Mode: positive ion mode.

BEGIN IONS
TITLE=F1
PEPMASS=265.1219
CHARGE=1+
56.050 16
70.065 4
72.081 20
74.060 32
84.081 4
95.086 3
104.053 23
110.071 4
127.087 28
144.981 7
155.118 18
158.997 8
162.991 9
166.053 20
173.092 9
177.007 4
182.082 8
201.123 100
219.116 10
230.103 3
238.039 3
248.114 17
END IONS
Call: Ion C10H21N2O4S+, likely [M+H]+ of C10H20N2O4S; structure open. Likely class: Carboxylic acids and derivatives. Observed at 1.2 min.
Possible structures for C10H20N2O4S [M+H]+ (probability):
  0.08 CC(C)C(NC(=O)C(N)CCS(C)=O)C(=O)O (in silico)
  0.03 CC(C)C(N)C(=O)NC(CC[S+](C)[O-])C(=O)O
  0.89 none of these
Annotated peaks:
  219.116: C9H19N2O2S+
  201.123: C9H17N2O3+
  182.082: C9H12NO3+
  173.092: C7H13N2O3+
  166.053: C5H12NO3S+
  155.118: C8H15N2O+
  127.087: C6H11N2O+
  104.053: C4H10NS+
  74.060: C3H8NO+
  72.081: C4H10N+
  56.050: C3H6N+

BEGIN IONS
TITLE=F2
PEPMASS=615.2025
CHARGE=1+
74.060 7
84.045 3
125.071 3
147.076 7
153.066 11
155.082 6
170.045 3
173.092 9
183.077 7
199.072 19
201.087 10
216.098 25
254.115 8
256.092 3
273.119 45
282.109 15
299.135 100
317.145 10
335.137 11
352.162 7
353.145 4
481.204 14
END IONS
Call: Ion C20H36N6O14P+, likely [M+H]+ of C20H35N6O14P; structure open. Likely class: Carboxylic acids and derivatives. Observed at 1.3 min.
Possible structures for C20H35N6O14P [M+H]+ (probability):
  0.15 CC(NC(=O)C(N)CCC(=O)O)C(=O)NC(C(=O)NC(COP(=O)(O)O)C(=O)NC(CCC(N)=O)C(=O)O)C(C)O (in silico)
  0.85 none of these
Annotated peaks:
  299.135: C12H19N4O5+
  282.109: C12H16N3O5+
  273.119: C10H17N4O5+
  254.115: C9H21NO5P+
  216.098: C8H14N3O4+
  199.072: C8H11N2O4+
  183.077: C8H11N2O3+
  173.092: C7H13N2O3+
  155.082: C7H11N2O2+
  153.066: C7H9N2O2+
  147.076: C5H11N2O3+
  74.060: C3H8NO+

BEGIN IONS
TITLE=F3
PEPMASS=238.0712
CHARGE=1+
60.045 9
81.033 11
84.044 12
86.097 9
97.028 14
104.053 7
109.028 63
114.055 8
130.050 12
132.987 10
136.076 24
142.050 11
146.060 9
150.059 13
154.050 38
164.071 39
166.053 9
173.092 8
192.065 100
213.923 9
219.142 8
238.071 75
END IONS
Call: Composition C11H12NO5+; not identified further. Observed at 1.3 min.
Annotated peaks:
  238.071: precursor
  192.065: C10H10NO3+
  164.071: C9H10NO2+
  154.050: C7H8NO3+
  146.060: C9H8NO+
  142.050: C6H8NO3+
  136.076: C8H10NO+
  130.050: C5H8NO3+
  114.055: C5H8NO2+
  109.028: C6H5O2+
  97.028: C5H5O2+
  84.044: C4H6NO+
  81.033: C5H5O+
  60.045: C2H6NO+

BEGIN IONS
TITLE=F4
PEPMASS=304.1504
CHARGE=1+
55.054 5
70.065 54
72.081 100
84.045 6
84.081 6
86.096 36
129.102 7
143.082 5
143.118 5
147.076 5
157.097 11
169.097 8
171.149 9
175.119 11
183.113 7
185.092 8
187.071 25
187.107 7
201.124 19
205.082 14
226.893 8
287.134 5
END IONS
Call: Ion C12H22N3O6+, likely [M+H]+ of C12H21N3O6; structure open. Observed at 1.3 min.
Possible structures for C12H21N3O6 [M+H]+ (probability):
  0.13 Val-Glu-Gly, CC(C)C(N)C(=O)NC(CCC(=O)O)C(=O)NCC(=O)O
  0.87 none of these
Annotated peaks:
  205.082: C7H13N2O5+
  201.124: C9H17N2O3+
  187.107: C8H15N2O3+
  187.071: C7H11N2O4+
  185.092: C8H13N2O3+
  183.113: C9H15N2O2+
  171.149: C9H19N2O+
  169.097: C8H13N2O2+
  157.097: C7H13N2O2+
  147.076: C5H11N2O3+
  143.118: C7H15N2O+
  143.082: C6H11N2O2+
  129.102: C6H13N2O+
  86.096: C5H12N+
  84.081: C5H10N+
  84.045: C4H6NO+
  72.081: C4H10N+
  70.065: C4H8N+
  55.054: C4H7+

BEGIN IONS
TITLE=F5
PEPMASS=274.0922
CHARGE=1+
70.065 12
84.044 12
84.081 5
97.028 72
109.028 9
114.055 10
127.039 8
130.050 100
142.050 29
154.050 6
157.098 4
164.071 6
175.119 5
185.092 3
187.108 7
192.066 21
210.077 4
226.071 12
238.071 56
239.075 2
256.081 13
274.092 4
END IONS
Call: Composition C11H16NO7+; not identified further. Likely class: Carboxylic acids and derivatives. Observed at 1.4 min.
Possible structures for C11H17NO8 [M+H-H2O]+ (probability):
  0.12 N-Fructosyl pyroglutamate, O=C(O)C1CCC(=O)N1CC1(O)OC(CO)C(O)C1O
  0.07 O=C(O)C1CCC(=O)N1CC1(O)OCC(O)C(O)C1O
  0.04 O=C(CN1C(=O)CCC1C(=O)O)C(O)C(O)C(O)CO
  0.77 none of these
Annotated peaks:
  274.092: precursor
  256.081: C11H14NO6+
  238.071: C11H12NO5+
  226.071: C10H12NO5+
  192.066: C10H10NO3+
  164.071: C9H10NO2+
  154.050: C7H8NO3+
  142.050: C6H8NO3+
  130.050: C5H8NO3+
  127.039: C6H7O3+
  114.055: C5H8NO2+
  109.028: C6H5O2+
  97.028: C5H5O2+
  84.081: C5H10N+
  84.044: C4H6NO+
  70.065: C4H8N+

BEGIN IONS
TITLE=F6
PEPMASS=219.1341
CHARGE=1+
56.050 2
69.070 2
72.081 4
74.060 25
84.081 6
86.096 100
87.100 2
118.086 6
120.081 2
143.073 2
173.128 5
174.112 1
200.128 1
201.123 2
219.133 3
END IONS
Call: Level 3: related to the [M+H]+ ion of gamma-Glutamyl-2-aminobutyric acid, CCC(NC(=O)CCC(N)C(=O)O)C(=O)O, with +H2 -O (-13.9793 Da). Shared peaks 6, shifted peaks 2. So [M+H]+ of C9H18N2O4. Reads as a carbonyl reduced to CH2. The formula is firmer than the structure. Observed at 1.4 min.
Annotated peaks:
  219.133: precursor
  173.128: C8H17N2O2+
  118.086: C5H12NO2+
  86.096: C5H12N+
  84.081: C5H10N+
  74.060: C3H8NO+
  72.081: C4H10N+
  69.070: C5H9+
  56.050: C3H6N+

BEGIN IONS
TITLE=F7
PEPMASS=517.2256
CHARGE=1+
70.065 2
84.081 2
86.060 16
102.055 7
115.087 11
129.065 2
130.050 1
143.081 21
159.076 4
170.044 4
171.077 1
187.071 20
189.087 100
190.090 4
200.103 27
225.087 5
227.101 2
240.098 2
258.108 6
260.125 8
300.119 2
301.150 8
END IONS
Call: Ion C20H33N6O10+, likely [M+H]+ of C20H32N6O10; structure open. Observed at 1.4 min.
Annotated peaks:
  260.125: C10H18N3O5+
  258.108: C10H16N3O5+
  225.087: C10H13N2O4+
  200.103: C8H14N3O3+
  189.087: C7H13N2O4+
  187.071: C7H11N2O4+
  170.044: C7H8NO4+
  143.081: C6H11N2O2+
  115.087: C5H11N2O+
  102.055: C4H8NO2+
  86.060: C4H8NO+

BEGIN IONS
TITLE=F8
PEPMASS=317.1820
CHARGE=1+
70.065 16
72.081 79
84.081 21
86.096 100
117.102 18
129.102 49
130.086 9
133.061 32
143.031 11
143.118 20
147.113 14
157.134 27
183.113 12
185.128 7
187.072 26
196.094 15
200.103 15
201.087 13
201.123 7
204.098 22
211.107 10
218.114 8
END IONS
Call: Ion C13H25N4O5+, likely [M+H]+ of C13H24N4O5; structure open. Observed at 1.4 min.
Annotated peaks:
  218.114: C8H16N3O4+
  211.107: C10H15N2O3+
  204.098: C7H14N3O4+
  201.123: C9H17N2O3+
  201.087: C8H13N2O4+
  200.103: C8H14N3O3+
  187.072: C7H11N2O4+
  185.128: C9H17N2O2+
  183.113: C9H15N2O2+
  157.134: C8H17N2O+
  147.113: C6H15N2O2+
  143.118: C7H15N2O+
  133.061: C4H9N2O3+
  130.086: C6H12NO2+
  129.102: C6H13N2O+
  117.102: C5H13N2O+
  86.096: C5H12N+
  84.081: C5H10N+
  72.081: C4H10N+
  70.065: C4H8N+

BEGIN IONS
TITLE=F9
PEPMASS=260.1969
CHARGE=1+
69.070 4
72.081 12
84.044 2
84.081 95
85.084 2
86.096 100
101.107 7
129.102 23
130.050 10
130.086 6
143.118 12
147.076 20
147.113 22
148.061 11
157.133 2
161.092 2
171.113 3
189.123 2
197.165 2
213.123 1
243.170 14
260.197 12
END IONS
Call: Ion C12H26N3O3+, likely [M+H]+ of C12H25N3O3; structure open. Likely class: Carboxylic acids and derivatives. Observed at 1.5 min.
Possible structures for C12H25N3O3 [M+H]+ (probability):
  0.17 isoleucyl-lysine, CCC(C)C(N)C(=O)NC(CCCCN)C(=O)O
  0.10 leucyllysine, CC(C)CC(N)C(=O)NC(CCCCN)C(=O)O
  0.04 H-Lys-Leu-OH, CC(C)CC(NC(=O)C(N)CCCCN)C(=O)O
  0.04 Lysyl-Isoleucine, CCC(C)C(NC(=O)C(N)CCCCN)C(=O)O
  0.65 none of these
Annotated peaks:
  260.197: precursor
  243.170: C12H23N2O3+
  147.113: C6H15N2O2+
  147.076: C5H11N2O3+
  143.118: C7H15N2O+
  130.086: C6H12NO2+
  130.050: C5H8NO3+
  129.102: C6H13N2O+
  101.107: C5H13N2+
  86.096: C5H12N+
  84.081: C5H10N+
  72.081: C4H10N+
  69.070: C5H9+

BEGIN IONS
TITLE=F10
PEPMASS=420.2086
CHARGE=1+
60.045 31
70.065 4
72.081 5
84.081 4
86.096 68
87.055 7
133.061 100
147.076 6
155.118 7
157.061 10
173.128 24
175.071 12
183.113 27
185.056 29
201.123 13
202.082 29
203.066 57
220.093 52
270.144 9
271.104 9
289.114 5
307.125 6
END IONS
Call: Ion C16H30N5O8+, likely [M+H]+ of C16H29N5O8; structure open. Likely class: Polypeptides. Observed at 1.5 min.
Possible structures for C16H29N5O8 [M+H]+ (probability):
  0.15 CC(C)CC(N)C(=O)NC(CO)C(=O)NC(CO)C(=O)NC(CC(N)=O)C(=O)O (in silico)
  0.03 CCC(C)C(N)C(=O)NC(CO)C(=O)NC(CO)C(=O)NC(CC(N)=O)C(=O)O (in silico)
  0.82 none of these
Annotated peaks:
  307.125: C10H19N4O7+
  289.114: C10H17N4O6+
  271.104: C10H15N4O5+
  270.144: C12H20N3O4+
  220.093: C7H14N3O5+
  203.066: C7H11N2O5+
  202.082: C7H12N3O4+
  201.123: C9H17N2O3+
  185.056: C7H9N2O4+
  183.113: C9H15N2O2+
  175.071: C6H11N2O4+
  173.128: C8H17N2O2+
  157.061: C6H9N2O3+
  155.118: C8H15N2O+
  147.076: C5H11N2O3+
  133.061: C4H9N2O3+
  87.055: C3H7N2O+
  86.096: C5H12N+
  84.081: C5H10N+
  72.081: C4H10N+
  60.045: C2H6NO+

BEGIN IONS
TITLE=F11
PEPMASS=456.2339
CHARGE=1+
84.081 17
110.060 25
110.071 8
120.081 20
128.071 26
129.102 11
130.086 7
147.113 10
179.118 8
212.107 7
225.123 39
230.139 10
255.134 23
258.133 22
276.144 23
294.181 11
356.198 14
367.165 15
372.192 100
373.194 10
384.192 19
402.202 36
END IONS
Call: Ion C21H34N3O8+, likely [M+H]+ of C21H33N3O8; structure open. Likely class: Carboxylic acids and derivatives. Observed at 1.5 min.
Annotated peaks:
  402.202: C21H28N3O5+
  384.192: C21H26N3O4+
  372.192: C20H26N3O4+
  367.165: C21H23N2O4+
  356.198: C20H26N3O3+
  294.181: C15H24N3O3+
  276.144: C12H22NO6+
  258.133: C12H20NO5+
  255.134: C12H19N2O4+
  230.139: C11H20NO4+
  225.123: C11H17N2O3+
  212.107: C14H14NO+
  179.118: C10H15N2O+
  147.113: C6H15N2O2+
  130.086: C6H12NO2+
  129.102: C6H13N2O+
  128.071: C6H10NO2+
  120.081: C8H10N+
  110.071: C5H8N3+
  110.060: C6H8NO+
  84.081: C5H10N+

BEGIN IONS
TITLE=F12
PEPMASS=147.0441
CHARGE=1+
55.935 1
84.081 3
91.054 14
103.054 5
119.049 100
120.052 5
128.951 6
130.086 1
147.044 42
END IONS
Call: Composition C9H7O2+; not identified further. Possibly formed in the source. Observed at 1.5 min.
Annotated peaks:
  147.044: precursor
  119.049: C8H7O+
  103.054: C8H7+
  91.054: C7H7+

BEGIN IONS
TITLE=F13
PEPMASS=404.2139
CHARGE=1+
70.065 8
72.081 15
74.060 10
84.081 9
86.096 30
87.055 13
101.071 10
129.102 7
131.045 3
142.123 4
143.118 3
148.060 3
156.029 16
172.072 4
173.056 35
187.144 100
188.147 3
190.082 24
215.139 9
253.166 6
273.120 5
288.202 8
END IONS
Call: Ion C16H30N5O7+, likely [M+H]+ of C16H29N5O7; structure open. Likely class: Polypeptides. Observed at 1.6 min.
Possible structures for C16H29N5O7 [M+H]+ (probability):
  0.08 CC(C)CC(NC(=O)C(N)C(C)O)C(=O)NC(CC(N)=O)C(=O)NCC(=O)O (in silico)
  0.04 CCC(C)C(NC(=O)C(N)C(C)O)C(=O)NC(CC(N)=O)C(=O)NCC(=O)O (in silico)
  0.88 none of these
Annotated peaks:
  288.202: C12H26N5O3+
  273.120: C10H17N4O5+
  253.166: C12H21N4O2+
  215.139: C10H19N2O3+
  190.082: C6H12N3O4+
  187.144: C9H19N2O2+
  173.056: C6H9N2O4+
  156.029: C6H6NO4+
  129.102: C6H13N2O+
  101.071: C4H9N2O+
  87.055: C3H7N2O+
  86.096: C5H12N+
  84.081: C5H10N+
  74.060: C3H8NO+
  72.081: C4H10N+
  70.065: C4H8N+

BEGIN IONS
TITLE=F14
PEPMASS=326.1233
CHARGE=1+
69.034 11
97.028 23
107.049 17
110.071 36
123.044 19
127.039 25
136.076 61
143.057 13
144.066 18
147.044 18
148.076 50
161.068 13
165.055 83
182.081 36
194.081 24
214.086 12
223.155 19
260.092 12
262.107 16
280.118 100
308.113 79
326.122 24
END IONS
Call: Composition C15H20NO7+; not identified further. Likely class: Carboxylic acids and derivatives. Observed at 1.6 min.
Annotated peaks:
  326.122: precursor
  308.113: C15H18NO6+
  280.118: C14H18NO5+
  262.107: C14H16NO4+
  260.092: C14H14NO4+
  214.086: C13H12NO2+
  194.081: C10H12NO3+
  182.081: C9H12NO3+
  165.055: C9H9O3+
  148.076: C9H10NO+
  147.044: C9H7O2+
  144.066: C6H10NO3+
  136.076: C8H10NO+
  127.039: C6H7O3+
  123.044: C7H7O2+
  107.049: C7H7O+
  97.028: C5H5O2+
  69.034: C4H5O+

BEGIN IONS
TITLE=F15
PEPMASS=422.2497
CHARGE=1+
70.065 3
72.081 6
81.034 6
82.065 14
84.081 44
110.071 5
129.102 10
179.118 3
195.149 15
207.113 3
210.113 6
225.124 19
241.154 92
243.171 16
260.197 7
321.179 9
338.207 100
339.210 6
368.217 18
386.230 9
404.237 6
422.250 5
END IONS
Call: Ion C18H36N3O8+, likely [M+H]+ of C18H35N3O8; structure open. Likely class: Carboxylic acids and derivatives. Observed at 1.6 min.
Annotated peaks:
  422.250: precursor
  386.230: C18H32N3O6+
  368.217: C18H30N3O5+
  338.207: C17H28N3O4+
  260.197: C12H26N3O3+
  243.171: C12H23N2O3+
  241.154: C12H21N2O3+
  225.124: C11H17N2O3+
  210.113: C11H16NO3+
  195.149: C11H19N2O+
  129.102: C6H13N2O+
  110.071: C5H8N3+
  84.081: C5H10N+
  82.065: C5H8N+
  81.034: C5H5O+
  72.081: C4H10N+

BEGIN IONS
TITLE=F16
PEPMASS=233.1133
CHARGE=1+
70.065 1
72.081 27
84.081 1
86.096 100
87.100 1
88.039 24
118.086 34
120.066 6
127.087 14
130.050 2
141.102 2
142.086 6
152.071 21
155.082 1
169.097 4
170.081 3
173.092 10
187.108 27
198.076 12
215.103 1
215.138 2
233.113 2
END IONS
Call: Ion C9H17N2O5+, likely [M+H]+ of C9H16N2O5; structure open. Likely class: Carboxylic acids and derivatives. Observed at 1.6 min.
Possible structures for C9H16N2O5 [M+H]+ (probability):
  0.18 Aspartyl-Valine, CC(C)C(NC(=O)C(N)CC(=O)O)C(=O)O
  0.82 none of these
Annotated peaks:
  233.113: precursor
  198.076: C9H12NO4+
  187.108: C8H15N2O3+
  173.092: C7H13N2O3+
  152.071: C8H10NO2+
  142.086: C7H12NO2+
  127.087: C6H11N2O+
  120.066: C4H10NO3+
  118.086: C5H12NO2+
  88.039: C3H6NO2+
  86.096: C5H12N+
  72.081: C4H10N+

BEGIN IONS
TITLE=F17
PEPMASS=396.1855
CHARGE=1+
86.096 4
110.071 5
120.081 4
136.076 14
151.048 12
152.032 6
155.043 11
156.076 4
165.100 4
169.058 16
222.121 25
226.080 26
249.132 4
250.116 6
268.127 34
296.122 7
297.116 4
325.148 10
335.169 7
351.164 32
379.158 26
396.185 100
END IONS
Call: Ion C15H27N5NaO6+, likely [M+Na]+ of C15H27N5O6; structure open. Likely class: Polypeptides. Observed at 1.7 min.
Annotated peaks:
  396.185: precursor
  379.158: C15H24N4NaO6+
  351.164: C14H24N4NaO5+
  335.169: C14H24N4NaO4+
  325.148: C12H22N4NaO5+
  297.116: C10H18N4NaO5+
  296.122: C11H19N3NaO5+
  268.127: C10H19N3NaO4+
  250.116: C10H17N3NaO3+
  226.080: C7H13N3NaO4+
  222.121: C9H17N3NaO2+
  169.058: C5H10N2NaO3+
  165.100: C7H14N2NaO+
  156.076: C6H10N3O2+
  155.043: C4H8N2NaO3+
  152.032: C5H7NNaO3+
  151.048: C5H8N2NaO2+
  136.076: C8H10NO+
  120.081: C8H10N+
  110.071: C5H8N3+
  86.096: C5H12N+

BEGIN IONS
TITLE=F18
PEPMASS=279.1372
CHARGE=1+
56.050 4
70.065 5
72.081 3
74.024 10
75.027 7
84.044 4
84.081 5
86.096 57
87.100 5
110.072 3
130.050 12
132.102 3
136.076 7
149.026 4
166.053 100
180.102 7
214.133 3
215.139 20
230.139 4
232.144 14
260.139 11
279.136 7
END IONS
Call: Ion C11H23N2O4S+, likely [M+H]+ of C11H22N2O4S; structure open. Likely class: Carboxylic acids and derivatives. Observed at 1.7 min.
Possible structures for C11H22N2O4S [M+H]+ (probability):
  0.16 Ile-Met(O), CCC(C)C(N)C(=O)NC(CC[S+](C)[O-])C(=O)O
  0.09 CC(C)CC(N)C(=O)NC(CCS(C)=O)C(=O)O
  0.75 none of these
Annotated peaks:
  279.136: precursor
  215.139: C10H19N2O3+
  180.102: C10H14NO2+
  166.053: C5H12NO3S+
  136.076: C8H10NO+
  130.050: C5H8NO3+
  86.096: C5H12N+
  84.081: C5H10N+
  84.044: C4H6NO+
  75.027: C3H7S+
  74.024: C2H4NO2+
  70.065: C4H8N+
  56.050: C3H6N+

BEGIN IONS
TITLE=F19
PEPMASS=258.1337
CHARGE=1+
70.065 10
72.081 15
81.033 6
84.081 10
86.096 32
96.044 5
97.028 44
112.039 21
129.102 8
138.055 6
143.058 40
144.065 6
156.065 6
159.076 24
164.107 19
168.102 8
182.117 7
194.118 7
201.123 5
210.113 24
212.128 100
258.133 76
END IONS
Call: Composition C12H20NO5+; not identified further. Likely class: Carboxylic acids and derivatives. Observed at 1.7 min.
Annotated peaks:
  258.133: precursor
  212.128: C11H18NO3+
  210.113: C11H16NO3+
  194.118: C11H16NO2+
  182.117: C10H16NO2+
  168.102: C9H14NO2+
  164.107: C10H14NO+
  156.065: C7H10NO3+
  144.065: C6H10NO3+
  138.055: C7H8NO2+
  112.039: C5H6NO2+
  97.028: C5H5O2+
  96.044: C5H6NO+
  86.096: C5H12N+
  84.081: C5H10N+
  81.033: C5H5O+
  72.081: C4H10N+
  70.065: C4H8N+

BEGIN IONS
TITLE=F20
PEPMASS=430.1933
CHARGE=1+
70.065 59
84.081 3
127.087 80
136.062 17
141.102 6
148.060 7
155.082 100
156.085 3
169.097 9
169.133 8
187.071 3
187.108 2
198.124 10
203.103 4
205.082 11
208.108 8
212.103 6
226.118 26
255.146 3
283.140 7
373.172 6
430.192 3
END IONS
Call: Ion C17H28N5O8+, likely [M+H]+ of C17H27N5O8; structure open. Likely class: Polypeptides. Observed at 1.7 min.
Possible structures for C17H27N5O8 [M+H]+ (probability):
  0.22 CC(NC(=O)C1CCCN1C(=O)CN)C(=O)NCC(=O)NC(CCC(=O)O)C(=O)O (in silico)
  0.78 none of these
Annotated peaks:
  430.192: precursor
  373.172: C15H25N4O7+
  226.118: C10H16N3O3+
  212.103: C9H14N3O3+
  208.108: C10H14N3O2+
  205.082: C7H13N2O5+
  203.103: C8H15N2O4+
  198.124: C9H16N3O2+
  169.133: C9H17N2O+
  169.097: C8H13N2O2+
  155.082: C7H11N2O2+
  148.060: C5H10NO4+
  141.102: C7H13N2O+
  136.062: C5H6N5+
  127.087: C6H11N2O+
  70.065: C4H8N+

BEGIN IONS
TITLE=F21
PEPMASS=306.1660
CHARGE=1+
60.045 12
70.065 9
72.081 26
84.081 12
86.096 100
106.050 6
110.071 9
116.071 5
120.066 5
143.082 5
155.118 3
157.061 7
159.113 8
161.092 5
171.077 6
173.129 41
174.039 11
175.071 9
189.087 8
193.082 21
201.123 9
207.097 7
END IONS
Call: Ion C12H24N3O6+, likely [M+H]+ of C12H23N3O6; structure open. Observed at 1.7 min.
Possible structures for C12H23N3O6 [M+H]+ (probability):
  0.39 Leu-Ser-Ser, CC(C)CC(N)C(=O)NC(CO)C(=O)NC(CO)C(=O)O
  0.08 Ile-Ser-Ser, CCC(C)C(N)C(=O)NC(CO)C(=O)NC(CO)C(=O)O
  0.53 none of these
Annotated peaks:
  207.097: C7H15N2O5+
  201.123: C9H17N2O3+
  193.082: C6H13N2O5+
  189.087: C7H13N2O4+
  175.071: C6H11N2O4+
  173.129: C8H17N2O2+
  171.077: C7H11N2O3+
  161.092: C6H13N2O3+
  159.113: C7H15N2O2+
  157.061: C6H9N2O3+
  143.082: C6H11N2O2+
  120.066: C4H10NO3+
  116.071: C5H10NO2+
  110.071: C5H8N3+
  106.050: C3H8NO3+
  86.096: C5H12N+
  84.081: C5H10N+
  72.081: C4H10N+
  70.065: C4H8N+
  60.045: C2H6NO+

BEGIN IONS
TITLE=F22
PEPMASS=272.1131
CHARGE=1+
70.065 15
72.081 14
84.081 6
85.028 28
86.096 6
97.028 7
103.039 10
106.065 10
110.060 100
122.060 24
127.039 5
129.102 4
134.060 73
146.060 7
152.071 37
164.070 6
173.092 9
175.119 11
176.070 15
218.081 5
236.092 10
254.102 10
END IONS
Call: Ion C12H18NO6+, likely [M+H]+ of C12H17NO6; structure open. Observed at 1.8 min.
Possible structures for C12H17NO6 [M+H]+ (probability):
  0.19 2-(4-hydroxyanilino)-6-(hydroxymethyl)oxane-3,4,5-triol, OCC1OC(Nc2ccc(O)cc2)C(O)C(O)C1O
  0.08 P-aminophenyl-alpha-galactopyranoside, Nc1ccc(OC2OC(CO)C(O)C(O)C2O)cc1
  0.73 none of these
Annotated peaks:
  254.102: C12H16NO5+
  236.092: C12H14NO4+
  218.081: C12H12NO3+
  176.070: C10H10NO2+
  164.070: C9H10NO2+
  152.071: C8H10NO2+
  146.060: C9H8NO+
  134.060: C8H8NO+
  127.039: C6H7O3+
  122.060: C7H8NO+
  110.060: C6H8NO+
  106.065: C7H8N+
  103.039: C4H7O3+
  97.028: C5H5O2+
  86.096: C5H12N+
  85.028: C4H5O2+
  84.081: C5H10N+
  72.081: C4H10N+
  70.065: C4H8N+

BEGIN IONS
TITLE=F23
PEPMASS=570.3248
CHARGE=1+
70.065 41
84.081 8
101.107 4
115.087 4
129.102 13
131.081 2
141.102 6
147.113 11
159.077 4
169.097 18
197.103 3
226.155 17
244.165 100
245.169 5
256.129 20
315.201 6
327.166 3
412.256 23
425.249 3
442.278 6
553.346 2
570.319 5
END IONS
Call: Ion C25H44N7O8+, likely [M+H]+ of C25H43N7O8; structure open. Likely class: Polypeptides. Observed at 1.8 min.
Possible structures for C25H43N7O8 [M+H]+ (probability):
  0.17 CC(NC(=O)C(N)CO)C(=O)N1CCCC1C(=O)NC(C)C(=O)N1CCCC1C(=O)NC(CCCCN)C(=O)O (in silico)
  0.83 none of these
Annotated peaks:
  570.319: precursor
  412.256: C19H34N5O5+
  256.129: C11H18N3O4+
  244.165: C11H22N3O3+
  226.155: C11H20N3O2+
  169.097: C8H13N2O2+
  147.113: C6H15N2O2+
  141.102: C7H13N2O+
  129.102: C6H13N2O+
  115.087: C5H11N2O+
  84.081: C5H10N+
  70.065: C4H8N+

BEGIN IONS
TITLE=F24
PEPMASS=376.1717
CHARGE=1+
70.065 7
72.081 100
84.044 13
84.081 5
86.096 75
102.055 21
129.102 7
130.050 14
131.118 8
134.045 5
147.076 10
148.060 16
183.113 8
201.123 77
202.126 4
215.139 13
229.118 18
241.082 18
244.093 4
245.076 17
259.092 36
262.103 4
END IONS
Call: Ion C15H26N3O8+, likely [M+H]+ of C15H25N3O8; structure open. Observed at 1.8 min.
Annotated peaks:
  259.092: C10H15N2O6+
  245.076: C9H13N2O6+
  244.093: C9H14N3O5+
  241.082: C10H13N2O5+
  229.118: C10H17N2O4+
  215.139: C10H19N2O3+
  201.123: C9H17N2O3+
  183.113: C9H15N2O2+
  148.060: C5H10NO4+
  147.076: C5H11N2O3+
  134.045: C4H8NO4+
  131.118: C6H15N2O+
  130.050: C5H8NO3+
  129.102: C6H13N2O+
  102.055: C4H8NO2+
  86.096: C5H12N+
  84.081: C5H10N+
  84.044: C4H6NO+
  72.081: C4H10N+
  70.065: C4H8N+

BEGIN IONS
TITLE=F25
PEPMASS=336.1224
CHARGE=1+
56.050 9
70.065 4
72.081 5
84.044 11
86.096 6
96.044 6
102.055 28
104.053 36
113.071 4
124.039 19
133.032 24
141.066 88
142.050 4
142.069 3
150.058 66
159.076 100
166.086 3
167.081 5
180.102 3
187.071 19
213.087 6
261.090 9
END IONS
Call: Ion C12H22N3O6S+, likely [M+H]+ of C12H21N3O6S; structure open. Likely class: Carboxylic acids and derivatives. Observed at 1.8 min.
Possible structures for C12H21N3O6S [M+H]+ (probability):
  0.48 Gly-Glu-Met, CSCCC(NC(=O)C(CCC(=O)O)NC(=O)CN)C(=O)O
  0.52 none of these
Annotated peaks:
  261.090: C10H17N2O4S+
  213.087: C9H13N2O4+
  187.071: C7H11N2O4+
  167.081: C8H11N2O2+
  159.076: C6H11N2O3+
  150.058: C5H12NO2S+
  142.050: C6H8NO3+
  141.066: C6H9N2O2+
  133.032: C5H9O2S+
  124.039: C6H6NO2+
  104.053: C4H10NS+
  102.055: C4H8NO2+
  96.044: C5H6NO+
  86.096: C5H12N+
  84.044: C4H6NO+
  72.081: C4H10N+
  70.065: C4H8N+
  56.050: C3H6N+

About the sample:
Species named by the depositors: Mammalia
Acquired on: Q Exactive
Sample: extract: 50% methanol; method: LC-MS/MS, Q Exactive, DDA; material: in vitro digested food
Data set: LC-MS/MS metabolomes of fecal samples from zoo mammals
Tags: Feces
